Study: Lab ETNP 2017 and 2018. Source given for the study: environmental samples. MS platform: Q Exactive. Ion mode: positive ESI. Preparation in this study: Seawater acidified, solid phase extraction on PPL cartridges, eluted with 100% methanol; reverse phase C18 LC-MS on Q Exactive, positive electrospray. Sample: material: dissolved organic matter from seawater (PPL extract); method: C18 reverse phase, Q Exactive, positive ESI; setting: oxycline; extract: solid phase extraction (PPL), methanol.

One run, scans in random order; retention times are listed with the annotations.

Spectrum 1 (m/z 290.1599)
85.065 : 101 [C5H9O+]; 97.065 : 116 [C6H9O+]; 109.064 : 34; 113.060 : 422 [C6H9O2+]; 115.075 : 44 [C6H11O2+]; 125.060 : 75 [C7H9O2+]; 139.075 : 302 [C8H11O2+]; 141.055 : 148 [C7H9O3+]; 149.096 : 95 [C10H13O+]; 167.107 : 999 [C10H15O2+]; 183.101 : 36; 208.133 : 41 [C12H18NO2+]; 209.117 : 544 [C12H17O3+]; 216.175 : 34; 227.127 : 99 [C12H19O4+]; 230.118 : 42; 255.123 : 813 [C13H19O5+]; 272.147 : 50
Ion C13H24NO6+, likely [M+NH4]+ of C13H20O6; structure open. Retention time: 259 s.

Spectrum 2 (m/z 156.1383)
83.049 : 236 [C5H7O+]; 84.081 : 19 [C5H10N+]; 90.948 : 17; 96.044 : 21; 104.031 : 15; 110.060 : 20; 113.036 : 26; 114.055 : 44; 114.966 : 19; 116.966 : 13; 124.039 : 14; 130.982 : 38; 132.978 : 37; 138.054 : 26; 138.091 : 25; 139.039 : 14; 139.112 : 17 [C9H15O+]; 156.138 : 999 [precursor]
The ion is C9H18NO+. Retention time: 57 s.

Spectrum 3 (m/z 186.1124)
84.960 : 72; 85.065 : 112 [C5H9O+]; 93.070 : 68 [C7H9+]; 98.060 : 30; 109.065 : 54 [C7H9O+]; 110.060 : 30; 111.080 : 626 [C7H11O+]; 113.060 : 95 [C6H9O2+]; 126.055 : 42 [C6H8NO2+]; 126.091 : 129 [C7H12NO+]; 137.060 : 208 [C8H9O2+]; 155.070 : 147 [C8H11O3+]; 168.102 : 963 [C9H14NO2+]; 186.112 : 999 [precursor]
The ion is C9H16NO3+. Retention time: 141 s.

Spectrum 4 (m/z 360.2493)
86.096 : 147 [C5H12N+]; 88.076 : 999 [C4H10NO+]; 98.060 : 324 [C5H8NO+]; 169.076 : 61 [C11H9N2+]; 183.150 : 134 [C10H19N2O+]; 201.160 : 609 [C10H21N2O2+]; 211.145 : 92 [C11H19N2O2+]; 229.155 : 250 [C11H21N2O3+]; 245.186 : 47 [C12H25N2O3+]; 262.216 : 52; 279.123 : 49; 298.181 : 33; 307.118 : 40; 319.080 : 50; 325.126 : 96; 342.136 : 64; 342.174 : 67; 360.254 : 112 [precursor]
Ion C17H34N3O5+, likely [M+H]+ of C17H33N3O5; structure open. Class: Carboxylic acids and derivatives. Retention time: 246 s.

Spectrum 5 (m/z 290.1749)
135.080 : 14 [C9H11O+]; 151.076 : 8 [C9H11O2+]; 153.091 : 18 [C9H13O2+]; 195.102 : 17 [C11H15O3+]; 216.138 : 12 [C14H18NO+]; 230.155 : 11 [C15H20NO+]; 237.112 : 13; 244.135 : 9; 244.169 : 15 [C16H22NO+]; 245.129 : 11; 246.186 : 11 [C16H24NO+]; 255.123 : 10; 258.133 : 22; 260.977 : 9; 272.133 : 11; 272.165 : 36 [C17H22NO2+]; 273.124 : 14; 290.176 : 999 [precursor]
The ion is C17H24NO3+. Retention time: 216 s.

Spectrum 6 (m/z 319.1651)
184.099 : 35; 227.119 : 70; 255.113 : 123 [C15H15N2O2+]; 256.121 : 149 [C15H16N2O2+•]; 259.144 : 612 [C15H19N2O2+]; 287.139 : 999 [C16H19N2O3+]; 301.116 : 60; 301.154 : 63; 319.166 : 876 [precursor]
Ion C17H23N2O4+, likely [M+H]+ of C17H22N2O4; structure open. Retention time: 235 s.

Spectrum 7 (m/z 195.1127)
91.054 : 31; 93.070 : 35; 105.070 : 33; 107.085 : 86 [C8H11+]; 109.065 : 32; 121.101 : 35; 124.076 : 32; 131.085 : 36; 135.080 : 71 [C9H11O+]; 136.076 : 53 [C8H10NO+]; 149.096 : 156; 150.091 : 282 [C9H12NO+]; 167.118 : 59 [C9H15N2O+]; 177.102 : 999 [C10H13N2O+]; 178.086 : 332 [C10H12NO2+]; 195.113 : 855 [precursor]
The ion is C10H15N2O2+. Retention time: 176 s.

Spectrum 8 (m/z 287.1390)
183.104 : 74; 186.128 : 48 [C13H16N+]; 196.112 : 49 [C14H14N+]; 198.092 : 115 [C13H12NO+]; 198.128 : 336 [C14H16N+]; 211.099 : 57; 224.107 : 284 [C15H14NO+]; 226.123 : 172 [C15H16NO+]; 241.136 : 135; 242.117 : 190 [C15H16NO2+]; 243.149 : 187 [C15H19N2O+]; 252.102 : 258 [C16H14NO2+]; 255.113 : 67 [C15H15N2O2+]; 259.144 : 41 [C15H19N2O2+]; 269.092 : 44; 269.128 : 160 [C16H17N2O2+]; 270.112 : 999 [C16H16NO3+]; 287.139 : 988 [precursor]
The ion is C16H19N2O3+. Retention time: 255 s.

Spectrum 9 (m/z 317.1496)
86.096 : 103 [C5H12N+]; 87.100 : 54; 157.134 : 34; 158.137 : 32; 185.130 : 33; 186.132 : 32; 224.095 : 48; 238.110 : 195 [C15H14N2O+•]; 239.118 : 269 [C15H15N2O+]; 240.127 : 34; 256.121 : 96; 257.130 : 110 [C15H17N2O2+]; 267.113 : 720 [C16H15N2O2+]; 285.123 : 999 [C16H17N2O3+]; 299.101 : 43; 299.138 : 66 [C17H19N2O3+]; 299.171 : 61; 317.149 : 567 [precursor]
Ion C17H21N2O4+, likely [M+H]+ of C17H20N2O4; structure open. Retention time: 249 s.

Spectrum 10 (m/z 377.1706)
216.088 : 154; 243.114 : 35; 281.092 : 39; 285.123 : 65 [C16H17N2O3+]; 313.117 : 61; 314.126 : 148 [C17H18N2O4+•]; 317.150 : 654 [C17H21N2O4+]; 345.145 : 999 [C18H21N2O5+]; 359.154 : 41; 377.170 : 585 [precursor]
Ion C19H25N2O6+, likely [M+H]+ of C19H24N2O6; structure open. Retention time: 244 s.

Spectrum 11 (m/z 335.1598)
229.097 : 173 [C13H13N2O2+]; 230.104 : 56; 243.113 : 33; 271.107 : 44 [C15H15N2O3+]; 275.138 : 32; 303.134 : 999 [C16H19N2O4+]; 317.111 : 31; 317.147 : 56; 335.160 : 497 [precursor]
The ion is C17H23N2O5+. Retention time: 235 s.

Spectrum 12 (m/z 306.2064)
158.096 : 12 [C11H12N+]; 178.086 : 34 [C10H12NO2+]; 179.094 : 19 [C10H13NO2+•]; 190.123 : 12 [C12H16NO+]; 206.154 : 18 [C13H20NO+]; 228.102 : 36; 244.134 : 12 [C15H18NO2+]; 246.112 : 10; 256.097 : 42; 260.129 : 10; 262.139 : 16; 270.185 : 14 [C18H24NO+]; 274.108 : 17; 274.144 : 14; 288.124 : 47; 288.162 : 26; 288.195 : 62 [C18H26NO2+]; 306.206 : 999 [precursor]
The ion is C18H28NO3+. Retention time: 250 s.

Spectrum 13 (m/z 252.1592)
124.076 : 26 [C7H10NO+]; 145.101 : 14 [C11H13+]; 150.103 : 22; 164.107 : 19 [C10H14NO+]; 174.091 : 26 [C11H12NO+]; 178.086 : 14 [C10H12NO2+]; 188.106 : 15; 188.143 : 14 [C13H18N+]; 190.122 : 15 [C12H16NO+]; 192.101 : 33 [C11H14NO2+]; 206.117 : 29 [C12H16NO2+]; 206.154 : 39 [C13H20NO+]; 207.114 : 26; 216.101 : 18; 234.111 : 74; 234.149 : 82 [C14H20NO2+]; 235.116 : 18; 252.160 : 999 [precursor]
The ion is C14H22NO3+. Retention time: 183 s.

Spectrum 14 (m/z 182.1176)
137.096 : 76 [C9H13O+]; 154.086 : 30; 164.107 : 999 [C10H14NO+]; 182.117 : 577 [precursor]
Ion C10H16NO2+, likely [M+H]+ of C10H15NO2; structure open. Retention time: 188 s.

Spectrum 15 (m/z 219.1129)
145.101 : 26; 159.092 : 152 [C10H11N2+]; 159.117 : 23; 173.095 : 27; 173.108 : 21; 175.106 : 20; 201.102 : 649 [C12H13N2O+]; 219.113 : 999 [precursor]
Ion C12H15N2O2+, likely [M+H]+ of C12H14N2O2; structure open. Retention time: 243 s.

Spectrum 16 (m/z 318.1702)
196.112 : 74 [C14H14N+]; 198.091 : 83 [C13H12NO+]; 198.128 : 120 [C14H16N+]; 212.107 : 170 [C14H14NO+]; 212.143 : 81 [C15H18N+]; 214.123 : 101 [C14H16NO+]; 238.159 : 42 [C17H20N+]; 240.140 : 99; 254.154 : 97 [C17H20NO+]; 258.149 : 424 [C16H20NO2+]; 268.116 : 114; 272.164 : 42 [C17H22NO2+]; 274.180 : 110 [C17H24NO2+]; 282.149 : 98 [C18H20NO2+]; 286.126 : 133; 300.160 : 592 [C18H22NO3+]; 300.195 : 72; 318.170 : 999 [precursor]
The ion is C18H24NO4+. Retention time: 248 s.

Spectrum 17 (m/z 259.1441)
199.123 : 179 [C13H15N2+]; 227.118 : 999 [C14H15N2O+]; 241.133 : 52 [C15H17N2O+]; 259.145 : 773 [precursor]
Ion C15H19N2O2+, likely [M+H]+ of C15H18N2O2; structure open. Retention time: 256 s.

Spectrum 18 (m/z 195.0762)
107.085 : 42 [C8H11+]; 131.085 : 29; 135.055 : 38; 135.081 : 54; 136.076 : 41 [C8H10NO+]; 138.091 : 40; 149.096 : 64; 150.091 : 93; 159.055 : 66 [C9H7N2O+]; 177.066 : 968 [C9H9N2O2+]; 177.091 : 49; 178.086 : 89; 195.076 : 999 [precursor]
Ion C9H11N2O3+, likely [M+H]+ of C9H10N2O3; structure open. Retention time: 191 s.

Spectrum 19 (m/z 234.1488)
87.044 : 115 [C4H7O2+]; 96.045 : 16 [C5H6NO+]; 97.065 : 19 [C6H9O+]; 99.080 : 24 [C6H11O+]; 108.080 : 19 [C7H10N+]; 110.060 : 21 [C6H8NO+]; 124.076 : 22 [C7H10NO+]; 140.070 : 23 [C7H10NO2+]; 141.091 : 22 [C8H13O2+]; 144.066 : 51; 152.070 : 32 [C8H10NO2+]; 156.102 : 28 [C8H14NO2+]; 166.086 : 21 [C9H12NO2+]; 174.113 : 18; 184.097 : 37; 202.108 : 19; 216.123 : 28; 234.149 : 999 [precursor]
The ion is C14H20NO2+. Retention time: 147 s.

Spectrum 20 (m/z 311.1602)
111.044 : 83 [C6H7O2+]; 123.080 : 107 [C8H11O+]; 126.055 : 64 [C6H8NO2+]; 128.070 : 93 [C6H10NO2+]; 138.091 : 776 [C8H12NO+]; 140.107 : 97 [C8H14NO+]; 149.096 : 412 [C10H13O+]; 154.050 : 69 [C7H8NO3+]; 192.102 : 56 [C11H14NO2+]; 195.101 : 72 [C11H15O3+]; 205.123 : 72 [C13H17O2+]; 238.107 : 484 [C12H16NO4+]; 248.128 : 67 [C14H18NO3+]; 265.155 : 762 [C14H21N2O3+]; 266.139 : 230 [C14H20NO4+]; 293.147 : 61; 294.134 : 999 [C15H20NO5+]; 311.157 : 200 [precursor]
The ion is C15H23N2O5+. Retention time: 258 s.

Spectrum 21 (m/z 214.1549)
86.060 : 76 [C4H8NO+]; 87.044 : 156 [C4H7O2+]; 104.071 : 67 [C4H10NO2+]; 128.082 : 51 [C5H10N3O+]; 146.092 : 999 [C5H12N3O2+]; 214.155 : 945 [precursor]
Ion C10H20N3O2+, likely [M+H]+ of C10H19N3O2; structure open. Retention time: 222 s.
Candidates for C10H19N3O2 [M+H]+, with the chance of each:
- CC(C)=CCNC(N)=NCCCC(=O)O 0.21
- N-(3-carboxypropyl)-N-(3-methyl-2-butenyl) guanidine, CC(C)=CCN(CCCC(=O)O)C(=N)N 0.10
- CC(C)=CCOC(=O)CCCN=C(N)N (in silico) 0.06
- not listed 0.63

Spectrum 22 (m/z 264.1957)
93.070 : 9; 98.096 : 90 [C6H12N+]; 105.070 : 8; 107.085 : 82 [C8H11+]; 121.101 : 267 [C9H13+]; 123.117 : 42 [C9H15+]; 124.112 : 129 [C8H14N+]; 125.096 : 9; 149.096 : 74 [C10H13O+]; 167.107 : 70 [C10H15O2+]; 220.206 : 34 [C15H26N+]; 246.186 : 12 [C16H24NO+]; 264.196 : 999 [precursor]
The ion is C16H26NO2+. Retention time: 245 s.

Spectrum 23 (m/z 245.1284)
86.096 : 999 [C5H12N+]; 199.123 : 187 [C13H15N2+]; 227.118 : 395 [C14H15N2O+]; 245.129 : 824 [precursor]
The ion is C14H17N2O2+. Retention time: 205 s.

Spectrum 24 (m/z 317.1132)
182.084 : 15; 183.092 : 12; 225.102 : 21 [C14H13N2O+]; 253.097 : 51 [C15H13N2O2+]; 257.129 : 17; 281.092 : 41 [C16H13N2O3+]; 285.124 : 17; 299.103 : 396 [C16H15N2O4+]; 299.138 : 29; 299.173 : 40; 317.113 : 999 [precursor]
Ion C16H17N2O5+, likely [M+H]+ of C16H16N2O5; structure open. Retention time: 238 s.

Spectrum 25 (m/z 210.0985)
84.960 : 12; 86.956 : 8; 86.964 : 6; 126.066 : 38 [C5H8N3O+]; 154.061 : 23 [C6H8N3O2+]; 164.070 : 5; 164.107 : 8; 176.981 : 9; 186.965 : 15; 187.021 : 9; 192.101 : 11; 192.138 : 9; 195.075 : 178 [C7H9N5O2+•]; 210.098 : 999 [precursor]
Ion C8H12N5O2+, likely [M+H]+ of C8H11N5O2; structure open. Class: Imidazopyrimidines. Retention time: 95 s.
Candidates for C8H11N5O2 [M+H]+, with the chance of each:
- 8-hydroxy-6-imino-1,3,9-trimethylpurin-2-one, Cn1c(=N)c2nc(O)n(C)c2n(C)c1=O 0.08
- 2-amino-6-methoxy-7,9-dimethylpurin-8-one, COc1nc(N)nc2c1n(C)c(=O)n2C 0.06
- 8-Aminocaffeine, Cn1c(=O)c2c(nc(N)n2C)n(C)c1=O 0.04
- Cn1c(=O)c2c(nc(O)n2C)n(C)c1=N (in silico) 0.03
- not listed 0.79

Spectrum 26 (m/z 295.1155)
161.096 : 20; 189.090 : 17; 231.101 : 16; 249.032 : 17; 249.111 : 24 [C12H18NaO4+]; 263.104 : 37; 263.137 : 22; 277.104 : 529 [C13H18NaO5+]; 277.154 : 19; 295.115 : 999 [precursor]
The ion is C13H20NaO6+. Another ion of the same compound would help confirm this. Retention time: 257 s.

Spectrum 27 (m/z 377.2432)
114.055 : 999 [C5H8NO2+]; 156.102 : 34; 164.143 : 56 [C11H18N+]; 170.118 : 139 [C9H16NO2+]; 196.133 : 32; 208.133 : 40 [C12H18NO2+]; 264.196 : 214 [C16H26NO2+]; 273.233 : 36; 317.223 : 41 [C19H29N2O2+]; 331.238 : 42 [C20H31N2O2+]; 333.253 : 30; 359.155 : 31; 377.246 : 966 [precursor]
The ion is C21H33N2O4+. Retention time: 198 s.

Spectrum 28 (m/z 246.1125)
160.076 : 41 [C10H10NO+]; 185.084 : 71; 200.107 : 161 [C13H14NO+]; 228.102 : 999 [C14H14NO2+]; 246.113 : 361 [precursor]
The ion is C14H16NO3+. Retention time: 230 s.
